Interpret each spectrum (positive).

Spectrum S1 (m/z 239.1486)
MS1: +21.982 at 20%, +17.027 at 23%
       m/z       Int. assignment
   59.0497         44   C3H7O+
   62.0203         10
   82.8796          7
   89.0600        100  C4H9O2+
  105.0337         57   C7H5O+
  133.0857         34 C6H13O3+
  163.0750         48
  174.0781          8
Call: Ion formula C10H23O6+; adduct and structure open. May be an in-source fragment. Estimated probability 0.97. Retention 996 s. CE 30.

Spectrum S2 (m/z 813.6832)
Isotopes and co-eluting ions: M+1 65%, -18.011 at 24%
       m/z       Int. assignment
  184.0729        100 C5H15NO4P+
Call: Lipid: SM 42:2;O2 (C47H93N2O6P, [M+H]+). Sum composition; the individual chains are not resolved. Retention 997 s. CE 30.

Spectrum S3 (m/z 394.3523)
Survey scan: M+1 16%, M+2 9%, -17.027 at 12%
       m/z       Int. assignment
   57.0704         11    C4H9+
   82.8771          9
   89.0601        100
   92.9960          9
  133.0858         50
  177.1114         11
  195.1225         58 C8H19O5+
  208.0557         10
  352.6740          9
Call: Likely formula C21H44O5 ([M+NH4]+, ion C21H48NO5+). Class: Organooxygen compounds. Estimated probability 0.96. Retention 998 s. CE 30.
Candidates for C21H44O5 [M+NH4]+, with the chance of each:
  2-[2-[2-(2-tridecoxyethoxy)ethoxy]ethoxy]ethanol, CCCCCCCCCCCCCOCCOCCOCCOCCO (9%)
  2-[2-[2-(2-tridecan-7-yloxyethoxy)ethoxy]ethoxy]ethanol, CCCCCCC(CCCCCC)OCCOCCOCCOCCO (6%)
  CCCCCCCCCCCC(C)OCCOCCOCCOCCO (in silico) (4%)
  not listed (81%)

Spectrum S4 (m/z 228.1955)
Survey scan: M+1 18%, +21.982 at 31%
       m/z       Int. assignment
   55.0549         21    C4H7+
   69.0703         18    C5H9+
   81.0704         42    C6H9+
   83.0860         40   C6H11+
   84.9601         22
   95.0858        100   C7H11+
   97.1014         34   C7H13+
  109.1012         76   C8H13+
  119.0855         22   C9H11+
  133.1008         24  C10H13+
  146.0379         49
  175.1478         81  C13H19+
  193.1581         30 C13H21O+
  210.7977         77
Call: Ion formula C13H26NO2+; adduct and structure open. Estimated probability 1.00. Retention 999 s. CE 30.

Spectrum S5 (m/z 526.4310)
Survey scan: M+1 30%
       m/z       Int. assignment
   62.9236          4
   86.8967          4
   89.0600        100
  133.0857         65
  177.1116         11
  211.1562         36
  211.1690          7 C13H23O2+
Call: Ion formula C27H60NO8+; adduct and structure open. Class: Organooxygen compounds. Estimated probability 0.99. Retention 1004 s. CE 30.

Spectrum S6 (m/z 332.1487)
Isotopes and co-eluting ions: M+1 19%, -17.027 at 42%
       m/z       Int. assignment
  149.0594        100  C9H9O2+
  208.7754          4
  212.0012         13
  212.0170         23
  232.9577          4
  240.2678          5
  294.9877          4
Call: Ion formula C18H22NO5+; adduct and structure open. Estimated probability 0.93. Retention 1004 s. CE 30.

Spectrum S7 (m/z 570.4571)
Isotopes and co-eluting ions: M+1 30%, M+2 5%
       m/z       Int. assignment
   71.8986          5
   87.0443          6  C4H7O2+
   89.0600        100  C4H9O2+
   90.9559          5
   93.8950          6
  115.0287          5
  116.1065          6
  133.0858         90 C6H13O3+
  177.1121         15 C8H17O4+
  225.1572          5
  355.9261          6
  469.0219          6
Call: Likely formula C29H60O9 ([M+NH4]+, ion C29H64NO9+). Class: Organooxygen compounds. Estimated probability 0.93. Retention 1005 s. CE 30.
Candidates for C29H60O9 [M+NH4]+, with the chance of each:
  CCCCCCCCCCCC(C)OCCOCCOCCOCCOCCOCCOCCOCCO (26%)
  CCCCCCCCCCCCCOCCOCCOCCOCCOCCOCCOCCOCCO (14%)
  CCCCCCCCCCC(CC)OCCOCCOCCOCCOCCOCCOCCOCCO (in silico) (4%)
  CCCCCCC(CCCCCC)OCCOCCOCCOCCOCCOCCOCCOCCO (in silico) (3%)
  not listed (53%)

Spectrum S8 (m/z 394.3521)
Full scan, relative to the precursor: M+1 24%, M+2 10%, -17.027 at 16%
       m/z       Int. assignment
   50.9460          9
   69.0223          8
   85.1014         11   C6H13+
   89.0600        100
  106.0955         11
  111.1441         11
  133.0855         62
  195.1221         51 C8H19O5+
  314.3338          8
Call: Likely formula C21H44O5 ([M+NH4]+, ion C21H48NO5+). Class: Organooxygen compounds. Estimated probability 0.94. Retention 1009 s. CE 30.
Candidates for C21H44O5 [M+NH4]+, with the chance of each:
  2-[2-[2-(2-tridecoxyethoxy)ethoxy]ethoxy]ethanol, CCCCCCCCCCCCCOCCOCCOCCOCCO (9%)
  2-[2-[2-(2-tridecan-7-yloxyethoxy)ethoxy]ethoxy]ethanol, CCCCCCC(CCCCCC)OCCOCCOCCOCCO (6%)
  CCCCCCCCCCCC(C)OCCOCCOCCOCCO (in silico) (4%)
  not listed (81%)

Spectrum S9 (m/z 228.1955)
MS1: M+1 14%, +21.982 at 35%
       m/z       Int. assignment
   67.0548         28    C5H7+
   69.0704         23    C5H9+
   81.0702         42    C6H9+
   83.0860         54   C6H11+
   93.0702         18    C7H9+
   95.0857        100   C7H11+
   97.1014         37   C7H13+
  109.1012         83   C8H13+
  111.0804         16  C7H11O+
  133.1011         27  C10H13+
  146.0381         32
  175.1477         84  C13H19+
  193.1583         36 C13H21O+
  210.7963         60
Call: Ion formula C13H26NO2+; adduct and structure open. Estimated probability 1.00. Retention 1009 s. CE 30.

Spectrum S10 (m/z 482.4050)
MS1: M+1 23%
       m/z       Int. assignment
   64.0255          5
   70.0909          4
   89.0600        100
   97.0765          6
  133.0857         75
  177.1118         17
  218.2175          5
  223.0646          4
  283.1750         10 C12H27O7+
  354.0084          4
  383.8766          4
  419.3615          5
  465.8210          5
Call: Likely formula C25H52O7 ([M+NH4]+, ion C25H56NO7+). Class: Organooxygen compounds. Estimated probability 0.91. Retention 1014 s. CE 30.
Candidates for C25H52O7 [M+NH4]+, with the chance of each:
  CCCCCCCCCCCCCOCCOCCOCCOCCOCCOCCO (28%)
  CCCCCCCCCCCC(C)OCCOCCOCCOCCOCCOCCO (in silico) (6%)
  not listed (66%)

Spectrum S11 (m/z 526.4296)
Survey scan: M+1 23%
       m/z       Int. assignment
   62.0322          4
   63.8935          5
   69.0704          6    C5H9+
   76.0019          5
   87.9088          6
   89.0601        100
  133.0857         82
  160.1074          5
  161.9610          6
  171.9841          6
  177.1122         19
  327.1995          6
  376.6939          5
Call: Likely formula C27H56O8 ([M+NH4]+, ion C27H60NO8+). Class: Organooxygen compounds. Estimated probability 0.95. Retention 1014 s. CE 30.
Candidates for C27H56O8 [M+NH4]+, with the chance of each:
  CCCCCCCCCCCCCOCCOCCOCCOCCOCCOCCOCCO (19%)
  CCCCCCCCCCCC(C)OCCOCCOCCOCCOCCOCCOCCO (in silico) (10%)
  not listed (71%)

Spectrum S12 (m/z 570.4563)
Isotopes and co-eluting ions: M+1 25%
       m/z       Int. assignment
   63.0771          6
   89.0601        100  C4H9O2+
  133.0858         92 C6H13O3+
  139.1745          6
  177.1119         11 C8H17O4+
  241.2354          6
  270.0464          5
  380.7243          7
  416.3253          7
  421.3138          6
  460.1115          6
  542.6392          6
Call: Likely formula C29H60O9 ([M+NH4]+, ion C29H64NO9+). Class: Organooxygen compounds. Estimated probability 0.92. Retention 1015 s. CE 30.
Candidates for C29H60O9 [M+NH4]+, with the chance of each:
  CCCCCCCCCCCC(C)OCCOCCOCCOCCOCCOCCOCCOCCO (26%)
  CCCCCCCCCCCCCOCCOCCOCCOCCOCCOCCOCCOCCO (14%)
  CCCCCCCCCCC(CC)OCCOCCOCCOCCOCCOCCOCCOCCO (in silico) (4%)
  CCCCCCC(CCCCCC)OCCOCCOCCOCCOCCOCCOCCOCCO (in silico) (3%)
  not listed (53%)

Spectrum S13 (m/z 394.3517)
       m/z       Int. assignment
   68.9823          9
   89.0600        100
  107.0706         11 C4H11O3+
  133.0859         73
  151.0966         13 C6H15O4+
  152.8128          8
  177.1126         10
  195.1220         58 C8H19O5+
  299.8501         10
  342.9807          9
  379.1685          9
Call: Likely formula C21H44O5 ([M+NH4]+, ion C21H48NO5+). Class: Organooxygen compounds. Estimated probability 0.96. Retention 1019 s. CE 30.
Candidates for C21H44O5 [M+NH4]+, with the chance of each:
  2-[2-[2-(2-tridecoxyethoxy)ethoxy]ethoxy]ethanol, CCCCCCCCCCCCCOCCOCCOCCOCCO (9%)
  2-[2-[2-(2-tridecan-7-yloxyethoxy)ethoxy]ethoxy]ethanol, CCCCCCC(CCCCCC)OCCOCCOCCOCCO (6%)
  CCCCCCCCCCCC(C)OCCOCCOCCOCCO (in silico) (4%)
  not listed (81%)

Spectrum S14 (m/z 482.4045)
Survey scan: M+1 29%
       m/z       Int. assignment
   58.9906          4
   89.0600        100
   93.0368          5
   97.0761          7
  133.0857         65
  141.1373          5
  177.1117         11
  209.7892          5
  283.1745          8 C12H27O7+
  426.1873          5
  432.9314          5
  441.8780          5
Call: Likely formula C25H52O7 ([M+NH4]+, ion C25H56NO7+). Class: Organooxygen compounds. Estimated probability 0.90. Retention 1025 s. CE 30.
Candidates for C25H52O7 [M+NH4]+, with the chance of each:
  CCCCCCCCCCCCCOCCOCCOCCOCCOCCOCCO (28%)
  CCCCCCCCCCCC(C)OCCOCCOCCOCCOCCOCCO (in silico) (6%)
  not listed (66%)

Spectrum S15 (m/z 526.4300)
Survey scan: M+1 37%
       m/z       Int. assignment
   66.0609          5
   87.0445          6  C4H7O2+
   89.0601        100
  133.0858         74
  136.8690          5
  177.1122         14
  238.2760          5
  283.1759          6 C12H27O7+
  291.7205          5
  444.7974          6
Call: Likely formula C27H56O8 ([M+NH4]+, ion C27H60NO8+). Class: Organooxygen compounds. Estimated probability 0.95. Retention 1025 s. CE 30.
Candidates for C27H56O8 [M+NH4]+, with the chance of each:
  CCCCCCCCCCCCCOCCOCCOCCOCCOCCOCCOCCO (19%)
  CCCCCCCCCCCC(C)OCCOCCOCCOCCOCCOCCOCCO (in silico) (10%)
  not listed (71%)

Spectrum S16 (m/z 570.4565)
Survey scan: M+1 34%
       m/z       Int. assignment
   84.8889          6
   87.0444          6  C4H7O2+
   89.0600        100  C4H9O2+
  133.0857         67 C6H13O3+
  177.1120         14 C8H17O4+
  206.9880          5
  242.8118          5
  251.9120          5
  374.2801          5
  525.6833          5
Call: Likely formula C29H60O9 ([M+NH4]+, ion C29H64NO9+). Class: Organooxygen compounds. Estimated probability 0.93. Retention 1026 s. CE 30.
Candidates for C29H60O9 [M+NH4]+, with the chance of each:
  CCCCCCCCCCCC(C)OCCOCCOCCOCCOCCOCCOCCOCCO (26%)
  CCCCCCCCCCCCCOCCOCCOCCOCCOCCOCCOCCOCCO (14%)
  CCCCCCCCCCC(CC)OCCOCCOCCOCCOCCOCCOCCOCCO (in silico) (4%)
  CCCCCCC(CCCCCC)OCCOCCOCCOCCOCCOCCOCCOCCO (in silico) (3%)
  not listed (53%)

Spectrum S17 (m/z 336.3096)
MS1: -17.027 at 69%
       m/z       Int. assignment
   57.0705         25    C4H9+
   62.0626         22
   71.0484         21   C4H7O+
   71.0861         26   C5H11+
   81.0703         24    C6H9+
   85.1017         29   C6H13+
   86.0200         20
   89.0600        100
  138.1476         20
  151.0962         87 C6H15O4+
  156.0750         26
Call: [M+NH4]+ of C18H38O4: Triethylene Glycol Monododecyl Ether, CCCCCCCCCCCCOCCOCCOCCO, or an isomer much like it. Class: Organooxygen compounds. Estimated probability 0.90. Retention 1027 s. CE 30.
Candidates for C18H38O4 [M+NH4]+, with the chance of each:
  Triethylene Glycol Monododecyl Ether, CCCCCCCCCCCCOCCOCCOCCO (37%)
  2-[2-[2-(10-methylundecoxy)ethoxy]ethoxy]ethanol, CC(C)CCCCCCCCCOCCOCCOCCO (3%)
  not listed (60%)

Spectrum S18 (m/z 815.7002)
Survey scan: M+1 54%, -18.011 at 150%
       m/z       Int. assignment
   86.0967          5  C5H12N+
  184.0729        100 C5H15NO4P+
  212.0194          9
Call: Level 3: SM 42:1;O2 | C47H95N2O6P | [M+H]+. Retention 1028 s. CE 30.

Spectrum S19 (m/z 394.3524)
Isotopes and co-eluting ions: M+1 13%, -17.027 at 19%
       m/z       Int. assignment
   71.0862         12   C5H11+
   89.0600        100
  100.9723          9
  107.0705         16 C4H11O3+
  133.0858         55
  142.8204         10
  151.0965         11 C6H15O4+
  195.1222         74 C8H19O5+
  207.7884          9
  282.9879          9
  299.3437          9
  367.3391         11
  372.7748         11
  377.7675         11
Call: Likely formula C21H44O5 ([M+NH4]+, ion C21H48NO5+). Class: Organooxygen compounds. Estimated probability 0.95. Retention 1029 s. CE 30.
Candidates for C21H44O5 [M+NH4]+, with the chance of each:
  2-[2-[2-(2-tridecoxyethoxy)ethoxy]ethoxy]ethanol, CCCCCCCCCCCCCOCCOCCOCCOCCO (9%)
  2-[2-[2-(2-tridecan-7-yloxyethoxy)ethoxy]ethoxy]ethanol, CCCCCCC(CCCCCC)OCCOCCOCCOCCO (6%)
  CCCCCCCCCCCC(C)OCCOCCOCCOCCO (in silico) (4%)
  not listed (81%)

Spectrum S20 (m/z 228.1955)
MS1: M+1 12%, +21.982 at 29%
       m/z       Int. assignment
   67.0548         20    C5H7+
   69.0705         22    C5H9+
   81.0703         46    C6H9+
   83.0859         63   C6H11+
   95.0858        100   C7H11+
   97.1014         45   C7H13+
  109.1013         98   C8H13+
  119.0856         20   C9H11+
  133.1011         26  C10H13+
  147.1168         22  C11H15+
  151.1481         19  C11H19+
  175.1479         87  C13H19+
  193.1586         26 C13H21O+
  210.7987         81
Call: Ion formula C13H26NO2+; adduct and structure open. Estimated probability 1.00. Retention 1030 s. CE 30.

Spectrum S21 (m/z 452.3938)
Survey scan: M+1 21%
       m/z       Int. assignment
   57.0705          7    C4H9+
   89.0601        100
  133.0858         82
  145.1221         12 C8H17O2+
  155.0701         13 C8H11O3+
  163.1324         10 C8H19O3+
  177.1120         14
  195.1225          6 C8H19O5+
  211.1550         52
  211.1674         10
  239.1485         18 C10H23O6+
Call: Likely formula C24H50O6 ([M+NH4]+, ion C24H54NO6+). Class: Organooxygen compounds. Estimated probability 0.93. Retention 1030 s. CE 30.
Candidates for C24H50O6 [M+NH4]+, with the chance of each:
  CCCCCCCCCCCCCCOCCOCCOCCOCCOCCO (30%)
  CCCCCCCCCCCCC(C)OCCOCCOCCOCCOCCO (in silico) (6%)
  CCCCCCCCCCCC(CC)OCCOCCOCCOCCOCCO (in silico) (3%)
  not listed (61%)

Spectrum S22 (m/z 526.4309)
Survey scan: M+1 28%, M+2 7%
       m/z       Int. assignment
   66.0971          4
   83.8951          4
   87.0445          7  C4H7O2+
   89.0600        100
  133.0856         70
  177.1118         10
  484.9089          5
Call: Likely formula C27H56O8 ([M+NH4]+, ion C27H60NO8+). Class: Organooxygen compounds. Estimated probability 0.95. Retention 1035 s. CE 30.
Candidates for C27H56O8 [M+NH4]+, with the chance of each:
  CCCCCCCCCCCCCOCCOCCOCCOCCOCCOCCOCCO (19%)
  CCCCCCCCCCCC(C)OCCOCCOCCOCCOCCOCCOCCO (in silico) (10%)
  not listed (71%)

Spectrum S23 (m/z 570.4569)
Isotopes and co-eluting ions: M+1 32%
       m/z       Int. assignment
   51.0617          5
   69.0454          5
   71.0226          7
   89.0600        100  C4H9O2+
   92.9251          5
   97.1015          5   C7H13+
  103.9359          5
  133.0858         70 C6H13O3+
  134.8454          7
  177.1119          9 C8H17O4+
  223.9075          6
  369.3129          5
  448.2160          5
Call: Likely formula C29H60O9 ([M+NH4]+, ion C29H64NO9+). Class: Organooxygen compounds. Estimated probability 0.92. Retention 1036 s. CE 30.
Candidates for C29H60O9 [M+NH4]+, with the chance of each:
  CCCCCCCCCCCC(C)OCCOCCOCCOCCOCCOCCOCCOCCO (26%)
  CCCCCCCCCCCCCOCCOCCOCCOCCOCCOCCOCCOCCO (14%)
  CCCCCCCCCCC(CC)OCCOCCOCCOCCOCCOCCOCCOCCO (in silico) (4%)
  CCCCCCC(CCCCCC)OCCOCCOCCOCCOCCOCCOCCOCCO (in silico) (3%)
  not listed (53%)

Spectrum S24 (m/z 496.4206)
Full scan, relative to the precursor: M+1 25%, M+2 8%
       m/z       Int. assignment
   51.0134          6
   89.0601        100
   90.9697          8
  133.0857         68
  161.8524          6
  162.9472          6
  177.1120         22
  210.1721         28
  210.1846         79 C13H24NO+
Call: Ion formula C26H58NO7+; adduct and structure open. Class: Organooxygen compounds. Estimated probability 0.99. Retention 1038 s. CE 30.

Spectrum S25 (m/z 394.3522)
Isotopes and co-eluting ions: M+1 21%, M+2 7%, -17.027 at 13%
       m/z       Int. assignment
   56.0168          7
   78.1101          8
   81.9741          8
   89.0600        100
  116.8728          8
  133.0858         53
  177.1115         13
  195.1220         55 C8H19O5+
  213.0231          8
Call: Likely formula C21H44O5 ([M+NH4]+, ion C21H48NO5+). Class: Organooxygen compounds. Estimated probability 0.96. Retention 1040 s. CE 30.
Candidates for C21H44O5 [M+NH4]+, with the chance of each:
  2-[2-[2-(2-tridecoxyethoxy)ethoxy]ethoxy]ethanol, CCCCCCCCCCCCCOCCOCCOCCOCCO (9%)
  2-[2-[2-(2-tridecan-7-yloxyethoxy)ethoxy]ethoxy]ethanol, CCCCCCC(CCCCCC)OCCOCCOCCOCCO (6%)
  CCCCCCCCCCCC(C)OCCOCCOCCOCCO (in silico) (4%)
  not listed (81%)

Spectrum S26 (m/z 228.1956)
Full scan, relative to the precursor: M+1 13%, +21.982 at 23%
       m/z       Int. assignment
   67.0547         28    C5H7+
   69.0704         25    C5H9+
   81.0703         47    C6H9+
   83.0859         75   C6H11+
   95.0858         86   C7H11+
   97.1015         37   C7H13+
  109.1013         88   C8H13+
  119.0856         30   C9H11+
  133.1010         26  C10H13+
  146.0378         32
  175.1478        100  C13H19+
  193.1586         35 C13H21O+
  210.7907         29
  210.8037         51
Call: Ion formula C13H26NO2+; adduct and structure open. Estimated probability 1.00. Retention 1041 s. CE 30.

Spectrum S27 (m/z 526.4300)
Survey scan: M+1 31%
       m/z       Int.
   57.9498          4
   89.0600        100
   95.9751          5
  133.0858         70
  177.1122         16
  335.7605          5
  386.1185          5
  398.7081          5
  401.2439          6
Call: Likely formula C27H56O8 ([M+NH4]+, ion C27H60NO8+). Class: Organooxygen compounds. Estimated probability 0.94. Retention 1046 s. CE 30.
Candidates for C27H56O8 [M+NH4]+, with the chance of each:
  CCCCCCCCCCCCCOCCOCCOCCOCCOCCOCCOCCO (19%)
  CCCCCCCCCCCC(C)OCCOCCOCCOCCOCCOCCOCCO (in silico) (10%)
  not listed (71%)

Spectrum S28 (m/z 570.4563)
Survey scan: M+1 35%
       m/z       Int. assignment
   57.0309          5
   89.0601        100  C4H9O2+
  133.0858         74 C6H13O3+
  145.0574          5
  149.8468          5
  177.1118         12 C8H17O4+
Call: Likely formula C29H60O9 ([M+NH4]+, ion C29H64NO9+). Class: Organooxygen compounds. Estimated probability 0.94. Retention 1047 s. CE 30.
Candidates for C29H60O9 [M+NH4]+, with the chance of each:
  CCCCCCCCCCCC(C)OCCOCCOCCOCCOCCOCCOCCOCCO (26%)
  CCCCCCCCCCCCCOCCOCCOCCOCCOCCOCCOCCOCCO (14%)
  CCCCCCCCCCC(CC)OCCOCCOCCOCCOCCOCCOCCOCCO (in silico) (4%)
  CCCCCCC(CCCCCC)OCCOCCOCCOCCOCCOCCOCCOCCO (in silico) (3%)
  not listed (53%)

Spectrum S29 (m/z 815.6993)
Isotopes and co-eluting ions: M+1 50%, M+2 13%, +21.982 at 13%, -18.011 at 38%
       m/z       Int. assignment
   86.0968          5  C5H12N+
  184.0730        100 C5H15NO4P+
Call: Lipid SM 42:1;O2 (C47H95N2O6P, [M+H]+); chains and positions are not fixed. Estimated probability 0.92. Retention 1048 s. CE 30.

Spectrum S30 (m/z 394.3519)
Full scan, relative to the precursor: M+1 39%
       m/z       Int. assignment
   53.9776          7
   57.0310         10
   89.0600        100
  133.0857         51
  151.0963         11 C6H15O4+
  177.1120         11
  195.1223         52 C8H19O5+
  247.9230         10
Call: Likely formula C21H44O5 ([M+NH4]+, ion C21H48NO5+). Class: Organooxygen compounds. Estimated probability 0.97. Retention 1050 s. CE 30.
Candidates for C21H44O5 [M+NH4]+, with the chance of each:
  2-[2-[2-(2-tridecoxyethoxy)ethoxy]ethoxy]ethanol, CCCCCCCCCCCCCOCCOCCOCCOCCO (9%)
  2-[2-[2-(2-tridecan-7-yloxyethoxy)ethoxy]ethoxy]ethanol, CCCCCCC(CCCCCC)OCCOCCOCCOCCO (6%)
  CCCCCCCCCCCC(C)OCCOCCOCCOCCO (in silico) (4%)
  not listed (81%)

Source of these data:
Acquired on: Thermo Q Exactive HF-X Orbitrap
Study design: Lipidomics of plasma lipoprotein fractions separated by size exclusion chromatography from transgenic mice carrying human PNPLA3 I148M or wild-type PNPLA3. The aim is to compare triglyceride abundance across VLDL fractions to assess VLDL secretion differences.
Method: reversed phase C30, polarity switching
Run type: pooled QC
Sample metadata: sec fraction: QC Pool; chromatography: Reversed phase; Thermo Accucore C30 (150 x 2.1 mm, 2.6 µm); sample source: Plasma VLDL Fraction
Data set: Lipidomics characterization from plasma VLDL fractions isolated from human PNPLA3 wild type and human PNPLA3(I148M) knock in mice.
